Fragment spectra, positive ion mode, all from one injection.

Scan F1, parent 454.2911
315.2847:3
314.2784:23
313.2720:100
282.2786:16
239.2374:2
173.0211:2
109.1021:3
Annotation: Fragments are those of a lysophosphatidylethanolamine. Mass fits LPE 16:0, C21H44NO7P, as [M+H]+. Retention 357 s.
Peak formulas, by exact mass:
  313.2720 C19H37O3+
  282.2786 C18H36NO+

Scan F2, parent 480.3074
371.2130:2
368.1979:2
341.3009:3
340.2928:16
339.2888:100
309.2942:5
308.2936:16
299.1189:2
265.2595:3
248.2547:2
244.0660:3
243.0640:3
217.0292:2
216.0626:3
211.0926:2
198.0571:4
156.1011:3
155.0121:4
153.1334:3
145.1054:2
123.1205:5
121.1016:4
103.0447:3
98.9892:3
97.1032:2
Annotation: Fragments are those of a lysophosphatidylethanolamine. Mass fits LPE 18:1, C23H46NO7P, as [M+H]+. The chain is known only by its carbons and double bonds. Retention 367 s.
Peak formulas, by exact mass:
  339.2888 C21H39O3+
  308.2936 C20H38NO+
  121.1016 C9H13+

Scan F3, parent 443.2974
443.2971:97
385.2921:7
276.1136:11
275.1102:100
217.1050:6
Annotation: Likely formula C22H44O7 ([M+Na]+, ion C22H44NaO7+). Retention 387 s.
Chance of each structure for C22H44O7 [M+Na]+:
  3,6,9,12,15-Pentaoxaheptacosanoicacid, CCCCCCCCCCCCOCCOCCOCCOCCOCC(=O)O, p=30%
  CCCCCCCCCCCCOC(=O)COCCOCCOCCOCCO (in silico), p=6%
  something else, p=64%
Peak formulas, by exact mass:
  443.2971 C22H44NaO7+ precursor
  385.2921 C20H42NaO5+
  275.1102 C10H20NaO7+
  217.1050 C8H18NaO5+

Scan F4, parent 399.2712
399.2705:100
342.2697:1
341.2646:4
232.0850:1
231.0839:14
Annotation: Likely formula C20H40O6 ([M+Na]+, ion C20H40NaO6+). Likely class: Carboxylic acids and derivatives. Retention 387 s.
Chance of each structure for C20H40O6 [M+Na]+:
  2-[2-[2-(2-dodecoxyethoxy)ethoxy]ethoxy]acetic acid, CCCCCCCCCCCCOCCOCCOCCOCC(=O)O, p=12%
  something else, p=88%
Peak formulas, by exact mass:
  399.2705 C20H40NaO6+ precursor
  341.2646 C18H38NaO4+
  231.0839 C8H16NaO6+

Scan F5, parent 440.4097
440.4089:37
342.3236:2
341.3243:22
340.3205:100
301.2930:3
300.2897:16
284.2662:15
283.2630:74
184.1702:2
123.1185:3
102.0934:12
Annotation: Likely formula C27H53NO3 ([M+H]+, ion C27H54NO3+). Retention 400 s.
Chance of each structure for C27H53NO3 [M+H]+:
  CCCCCCCCCCCCCCCC(=O)OCCN1C(C)(C)CC(O)CC1(C)C (in silico), p=20%
  something else, p=80%
Peak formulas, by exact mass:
  440.4089 C27H54NO3+ precursor
  340.3205 C21H42NO2+
  300.2897 C18H38NO2+
  283.2630 C18H35O2+

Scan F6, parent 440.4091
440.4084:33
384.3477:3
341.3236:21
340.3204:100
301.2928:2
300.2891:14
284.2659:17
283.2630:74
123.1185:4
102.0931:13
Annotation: Likely formula C27H53NO3 ([M+H]+, ion C27H54NO3+). Likely class: Fatty Acyls. Retention 401 s.
Chance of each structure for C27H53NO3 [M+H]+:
  CCCCCCCCCCCCCCCC(=O)OCCN1C(C)(C)CC(O)CC1(C)C (in silico), p=21%
  something else, p=79%
Peak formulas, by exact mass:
  440.4084 C27H54NO3+ precursor
  340.3204 C21H42NO2+
  300.2891 C18H38NO2+
  283.2630 C18H35O2+

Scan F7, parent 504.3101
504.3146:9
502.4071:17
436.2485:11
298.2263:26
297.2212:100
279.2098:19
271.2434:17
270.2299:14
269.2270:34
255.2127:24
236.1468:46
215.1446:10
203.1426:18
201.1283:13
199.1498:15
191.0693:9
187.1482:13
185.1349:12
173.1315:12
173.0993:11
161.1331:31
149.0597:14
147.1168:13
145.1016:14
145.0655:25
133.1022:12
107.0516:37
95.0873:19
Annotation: Likely formula C32H41NO4 ([M+H]+, ion C32H42NO4+). Retention 417 s.
Chance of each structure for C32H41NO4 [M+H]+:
  C=CC1(C)C=C(C)C2C3C(Oc4ccc(cc4)CC4(O)CC(C(=O)N4)C(=O)C31)C1C(C)CC(C)CC21C, p=25%
  Phomopsichalasin, CC1=CC2(C)C3C(C)=CC4(C)CC(C)CCC4C3C(=O)C23C(O)=NC(O)(Cc2ccc(O)cc2)C3C1C, p=4%
  something else, p=71%
Peak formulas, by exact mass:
  504.3146 C32H42NO4+ precursor
  436.2485 C27H34NO4+
  297.2212 C21H29O+
  279.2098 C21H27+
  271.2434 C20H31+
  269.2270 C20H29+
  203.1426 C14H19O+
  201.1283 C14H17O+
  191.0693 C11H11O3+
  187.1482 C14H19+
  173.1315 C13H17+
  161.1331 C12H17+
  149.0597 C9H9O2+
  147.1168 C11H15+
  145.1016 C11H13+
  145.0655 C10H9O+
  133.1022 C10H13+

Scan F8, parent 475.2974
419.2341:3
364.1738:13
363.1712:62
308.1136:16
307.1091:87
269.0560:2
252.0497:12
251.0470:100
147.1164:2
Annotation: Likely formula C28H43O4P ([M+H]+, ion C28H44O4P+). Likely class: Organic phosphoric acids and derivatives. Retention 420 s.
Chance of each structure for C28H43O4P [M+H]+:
  bis(2,4-ditert-butylphenyl) hydrogen phosphate, CC(C)(C)c1ccc(OP(=O)(O)Oc2ccc(C(C)(C)C)cc2C(C)(C)C)c(C(C)(C)C)c1, p=30%
  bis(2,6-ditert-butylphenyl) hydrogen phosphate, CC(C)(C)c1cccc(C(C)(C)C)c1OP(=O)(O)Oc1c(C(C)(C)C)cccc1C(C)(C)C, p=7%
  CC(C)(C)CC(C)(C)c1ccc(OP(=O)(O)Oc2ccc(C(C)(C)CC(C)(C)C)cc2)cc1, p=4%
  bis(3,5-ditert-butylphenyl) hydrogen phosphate, CC(C)(C)c1cc(OP(=O)(O)Oc2cc(C(C)(C)C)cc(C(C)(C)C)c2)cc(C(C)(C)C)c1, p=3%
  something else, p=56%
Peak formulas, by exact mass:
  363.1712 C20H28O4P+
  307.1091 C16H20O4P+
  251.0470 C12H12O4P+

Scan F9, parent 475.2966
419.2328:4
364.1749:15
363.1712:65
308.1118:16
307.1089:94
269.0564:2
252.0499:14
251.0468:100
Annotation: Likely formula C28H43O4P ([M+H]+, ion C28H44O4P+). Likely class: Organic phosphoric acids and derivatives. Retention 422 s.
Chance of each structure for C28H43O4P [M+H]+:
  bis(2,4-ditert-butylphenyl) hydrogen phosphate, CC(C)(C)c1ccc(OP(=O)(O)Oc2ccc(C(C)(C)C)cc2C(C)(C)C)c(C(C)(C)C)c1, p=30%
  bis(2,6-ditert-butylphenyl) hydrogen phosphate, CC(C)(C)c1cccc(C(C)(C)C)c1OP(=O)(O)Oc1c(C(C)(C)C)cccc1C(C)(C)C, p=7%
  CC(C)(C)CC(C)(C)c1ccc(OP(=O)(O)Oc2ccc(C(C)(C)CC(C)(C)C)cc2)cc1, p=4%
  bis(3,5-ditert-butylphenyl) hydrogen phosphate, CC(C)(C)c1cc(OP(=O)(O)Oc2cc(C(C)(C)C)cc(C(C)(C)C)c2)cc(C(C)(C)C)c1, p=3%
  something else, p=56%
Peak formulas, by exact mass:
  419.2328 C24H36O4P+
  363.1712 C20H28O4P+
  307.1089 C16H20O4P+
  251.0468 C12H12O4P+

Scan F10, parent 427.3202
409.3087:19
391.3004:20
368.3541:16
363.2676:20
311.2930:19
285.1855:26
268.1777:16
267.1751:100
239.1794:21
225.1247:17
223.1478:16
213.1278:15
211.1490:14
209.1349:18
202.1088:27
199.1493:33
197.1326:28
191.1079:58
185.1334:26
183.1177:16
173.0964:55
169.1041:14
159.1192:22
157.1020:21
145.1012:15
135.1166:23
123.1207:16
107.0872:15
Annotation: The ion is C28H43O3+. Likely class: Steroids and steroid derivatives. Retention 426 s.
Peak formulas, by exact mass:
  409.3087 C28H41O2+
  391.3004 C28H39O+
  363.2676 C26H35O+
  311.2930 C20H39O2+
  285.1855 C19H25O2+
  267.1751 C19H23O+
  239.1794 C18H23+
  223.1478 C17H19+
  213.1278 C15H17O+
  211.1490 C16H19+
  199.1493 C15H19+
  197.1326 C15H17+
  191.1079 C12H15O2+
  185.1334 C14H17+
  183.1177 C14H15+
  173.0964 C12H13O+
  157.1020 C12H13+
  145.1012 C11H13+
  135.1166 C10H15+

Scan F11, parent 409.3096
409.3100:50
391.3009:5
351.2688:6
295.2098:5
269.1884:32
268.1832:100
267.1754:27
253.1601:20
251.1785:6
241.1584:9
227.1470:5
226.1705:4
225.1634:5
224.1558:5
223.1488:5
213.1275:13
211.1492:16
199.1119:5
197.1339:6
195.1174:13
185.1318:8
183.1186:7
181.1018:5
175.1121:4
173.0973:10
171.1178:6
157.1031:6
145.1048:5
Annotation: Best ion formula, uncertain: C28H41O2+. Retention 428 s.
Peak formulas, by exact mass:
  409.3100 C28H41O2+ precursor
  391.3009 C28H39O+
  351.2688 C25H35O+
  268.1832 C19H24O+•
  267.1754 C19H23O+
  253.1601 C18H21O+
  251.1785 C19H23+
  241.1584 C17H21O+
  225.1634 C17H21+
  223.1488 C17H19+
  213.1275 C15H17O+
  211.1492 C16H19+
  199.1119 C14H15O+
  195.1174 C15H15+
  185.1318 C14H17+
  181.1018 C14H13+
  171.1178 C13H15+

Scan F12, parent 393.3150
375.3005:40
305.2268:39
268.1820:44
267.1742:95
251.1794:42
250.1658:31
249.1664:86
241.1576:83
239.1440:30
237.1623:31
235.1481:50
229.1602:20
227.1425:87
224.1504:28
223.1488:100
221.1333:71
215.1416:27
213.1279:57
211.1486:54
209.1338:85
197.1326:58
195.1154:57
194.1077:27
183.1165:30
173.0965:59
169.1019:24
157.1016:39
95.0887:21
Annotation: Best ion formula, uncertain: C28H41O+. Retention 454 s.
Peak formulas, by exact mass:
  305.2268 C23H29+
  268.1820 C19H24O+•
  267.1742 C19H23O+
  251.1794 C19H23+
  241.1576 C17H21O+
  239.1440 C17H19O+
  237.1623 C18H21+
  235.1481 C18H19+
  229.1602 C16H21O+
  227.1425 C16H19O+
  223.1488 C17H19+
  221.1333 C17H17+
  215.1416 C15H19O+
  213.1279 C15H17O+
  211.1486 C16H19+
  209.1338 C16H17+
  197.1326 C15H17+
  195.1154 C15H15+
  194.1077 C15H14+•
  183.1165 C14H15+
  173.0965 C12H13O+
  169.1019 C13H13+
  157.1016 C12H13+

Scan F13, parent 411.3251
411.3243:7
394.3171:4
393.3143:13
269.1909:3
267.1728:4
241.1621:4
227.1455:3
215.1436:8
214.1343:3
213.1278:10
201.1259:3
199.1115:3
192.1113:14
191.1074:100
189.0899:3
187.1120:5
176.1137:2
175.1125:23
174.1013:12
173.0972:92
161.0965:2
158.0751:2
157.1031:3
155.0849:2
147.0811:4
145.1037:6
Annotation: The ion is C28H43O2+. Likely class: Steroids and steroid derivatives. Retention 465 s.
Peak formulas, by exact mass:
  411.3243 C28H43O2+ precursor
  393.3143 C28H41O+
  215.1436 C15H19O+
  213.1278 C15H17O+
  191.1074 C12H15O2+
  187.1120 C13H15O+
  175.1125 C12H15O+
  173.0972 C12H13O+

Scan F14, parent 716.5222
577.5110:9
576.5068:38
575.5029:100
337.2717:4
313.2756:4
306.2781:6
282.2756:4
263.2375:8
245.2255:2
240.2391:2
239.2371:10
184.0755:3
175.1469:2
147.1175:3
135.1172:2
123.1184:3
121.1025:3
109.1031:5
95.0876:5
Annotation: PE 34:2, C39H74NO8P, [M+H]+; phosphatidylethanolamine by its class-specific fragments. Retention 473 s.
Peak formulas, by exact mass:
  575.5029 C37H67O4+
  337.2717 C21H37O3+
  306.2781 C20H36NO+
  263.2375 C18H31O+
  239.2371 C16H31O+

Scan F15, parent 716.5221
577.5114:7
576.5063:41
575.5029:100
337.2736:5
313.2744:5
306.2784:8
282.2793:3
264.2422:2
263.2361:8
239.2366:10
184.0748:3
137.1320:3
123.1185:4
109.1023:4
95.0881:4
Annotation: Fragments are those of a phosphatidylethanolamine. Mass fits PE 34:2, C39H74NO8P, as [M+H]+. Retention 474 s.
Peak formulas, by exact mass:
  575.5029 C37H67O4+
  337.2736 C21H37O3+
  313.2744 C19H37O3+
  306.2784 C20H36NO+
  263.2361 C18H31O+
  239.2366 C16H31O+

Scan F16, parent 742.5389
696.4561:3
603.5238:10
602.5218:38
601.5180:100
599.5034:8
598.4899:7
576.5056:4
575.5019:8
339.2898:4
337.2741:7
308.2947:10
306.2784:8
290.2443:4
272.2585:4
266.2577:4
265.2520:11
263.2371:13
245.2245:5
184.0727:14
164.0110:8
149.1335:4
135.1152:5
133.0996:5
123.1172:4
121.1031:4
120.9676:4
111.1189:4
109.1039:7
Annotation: The ion is C41H77NO8P+. Likely class: Glycerophospholipids. Retention 483 s.
Peak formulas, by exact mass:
  601.5180 C39H69O4+
  599.5034 C39H67O4+
  575.5019 C37H67O4+
  339.2898 C21H39O3+
  337.2741 C21H37O3+
  308.2947 C20H38NO+
  306.2784 C20H36NO+
  265.2520 C18H33O+
  263.2371 C18H31O+
  184.0727 C5H15NO4P+
  164.0110 C4H7NO4P+

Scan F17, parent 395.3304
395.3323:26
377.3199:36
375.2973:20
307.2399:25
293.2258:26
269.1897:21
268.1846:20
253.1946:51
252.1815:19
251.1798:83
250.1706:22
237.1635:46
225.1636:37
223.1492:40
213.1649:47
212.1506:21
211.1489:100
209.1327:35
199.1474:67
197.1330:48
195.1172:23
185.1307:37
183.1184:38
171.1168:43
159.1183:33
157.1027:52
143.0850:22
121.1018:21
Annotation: The ion is C28H43O+. Likely class: Steroids and steroid derivatives. Retention 485 s.
Peak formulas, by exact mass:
  395.3323 C28H43O+ precursor
  377.3199 C28H41+
  307.2399 C23H31+
  293.2258 C22H29+
  269.1897 C19H25O+
  253.1946 C19H25+
  251.1798 C19H23+
  250.1706 C19H22+•
  237.1635 C18H21+
  225.1636 C17H21+
  223.1492 C17H19+
  213.1649 C16H21+
  211.1489 C16H19+
  209.1327 C16H17+
  199.1474 C15H19+
  197.1330 C15H17+
  195.1172 C15H15+
  171.1168 C13H15+
  143.0850 C11H11+
  121.1018 C9H13+

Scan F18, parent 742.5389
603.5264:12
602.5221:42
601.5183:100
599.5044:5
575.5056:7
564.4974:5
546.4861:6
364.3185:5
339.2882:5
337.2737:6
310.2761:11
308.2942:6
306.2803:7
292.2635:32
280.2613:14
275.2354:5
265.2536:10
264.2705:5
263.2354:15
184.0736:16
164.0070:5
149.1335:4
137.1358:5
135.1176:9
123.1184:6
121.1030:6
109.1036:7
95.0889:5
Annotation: The ion is C41H77NO8P+. Likely class: Glycerophospholipids. Retention 489 s.
Peak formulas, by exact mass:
  601.5183 C39H69O4+
  599.5044 C39H67O4+
  575.5056 C37H67O4+
  564.4974 C35H66NO4+
  546.4861 C35H64NO3+
  364.3185 C23H42NO2+
  339.2882 C21H39O3+
  337.2737 C21H37O3+
  310.2761 C19H36NO2+
  308.2942 C20H38NO+
  306.2803 C20H36NO+
  292.2635 C19H34NO+
  275.2354 C19H31O+
  265.2536 C18H33O+
  263.2354 C18H31O+
  184.0736 C5H15NO4P+
  149.1335 C11H17+
  135.1176 C10H15+

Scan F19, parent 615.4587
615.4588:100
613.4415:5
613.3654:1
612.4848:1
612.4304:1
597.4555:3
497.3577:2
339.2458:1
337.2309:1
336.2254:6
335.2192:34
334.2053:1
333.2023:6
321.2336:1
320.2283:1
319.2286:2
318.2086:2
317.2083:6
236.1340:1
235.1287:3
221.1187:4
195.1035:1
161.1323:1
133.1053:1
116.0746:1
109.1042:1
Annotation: Likely formula C36H64O6 ([M+Na]+, ion C36H64NaO6+). Likely class: Fatty Acyls. Retention 499 s.
Peak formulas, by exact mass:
  615.4588 C36H64NaO6+ precursor
  497.3577 C30H50NaO4+
  335.2192 C18H32NaO4+
  333.2023 C18H30NaO4+
  319.2286 C20H31O3+
  317.2083 C18H30NaO3+
  221.1187 C13H17O3+

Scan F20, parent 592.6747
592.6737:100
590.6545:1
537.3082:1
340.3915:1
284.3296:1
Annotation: The ion is C41H86N+. Retention 499 s.
Chance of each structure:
  butyl-methyl-dioctadecylazanium, CCCCCCCCCCCCCCCCCC[N+](C)(CCCC)CCCCCCCCCCCCCCCCCC as [M]+, p=15%
  N-methyl-N-octadecyl-4-octyltetradecan-1-amine, CCCCCCCCCCCCCCCCCCN(C)CCCC(CCCCCCCC)CCCCCCCCCC as [M+H]+, p=6%
  N-methyl-N-octadecyldocosan-1-amine, CCCCCCCCCCCCCCCCCCCCCCN(C)CCCCCCCCCCCCCCCCCC as [M+H]+, p=6%
  something else, p=73%
Peak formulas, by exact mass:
  592.6737 C41H86N+ precursor
  340.3915 C23H50N+
  284.3296 C19H42N+

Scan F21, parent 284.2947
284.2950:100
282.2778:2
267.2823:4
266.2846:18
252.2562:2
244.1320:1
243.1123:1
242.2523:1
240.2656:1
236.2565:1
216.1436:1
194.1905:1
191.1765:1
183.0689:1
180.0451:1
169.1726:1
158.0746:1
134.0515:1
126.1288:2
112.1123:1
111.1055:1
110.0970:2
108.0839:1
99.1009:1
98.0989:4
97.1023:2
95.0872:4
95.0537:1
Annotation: Likely formula C18H37NO ([M+H]+, ion C18H38NO+). Retention 508 s.
Peak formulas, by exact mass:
  284.2950 C18H38NO+ precursor
  266.2846 C18H36N+
  126.1288 C8H16N+
  112.1123 C7H14N+
  110.0970 C7H12N+

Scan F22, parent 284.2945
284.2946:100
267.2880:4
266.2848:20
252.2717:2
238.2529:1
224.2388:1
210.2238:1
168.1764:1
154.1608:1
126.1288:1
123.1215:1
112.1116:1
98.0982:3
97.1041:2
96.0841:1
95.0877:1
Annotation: Likely formula C18H37NO ([M+H]+, ion C18H38NO+). Retention 511 s.
Chance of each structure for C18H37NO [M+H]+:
  N-octadecylidenehydroxylamine, CCCCCCCCCCCCCCCCCC=NO, p=32%
  N-octadecan-2-ylidenehydroxylamine, CCCCCCCCCCCCCCCCC(C)=NO, p=13%
  something else, p=55%
Peak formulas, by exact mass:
  284.2946 C18H38NO+ precursor
  266.2848 C18H36N+
  238.2529 C16H32N+
  224.2388 C15H30N+
  126.1288 C8H16N+
  112.1116 C7H14N+

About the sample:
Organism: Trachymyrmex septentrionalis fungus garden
Acquired on: maXis
Study design: Fungus garden of the leafcutter-like ant Trachymyrmex septentrionalis was deconstructed into fungus garden samples, corn flour substrate, ant trash and ants. Extracts were profiled by LC-MS/MS to map the chemistry of each component.
Sample: method: C18 reversed phase, ESI positive, maXis Q-TOF; extract: dichloromethane:methanol 2:1; material: ant trash material
Title: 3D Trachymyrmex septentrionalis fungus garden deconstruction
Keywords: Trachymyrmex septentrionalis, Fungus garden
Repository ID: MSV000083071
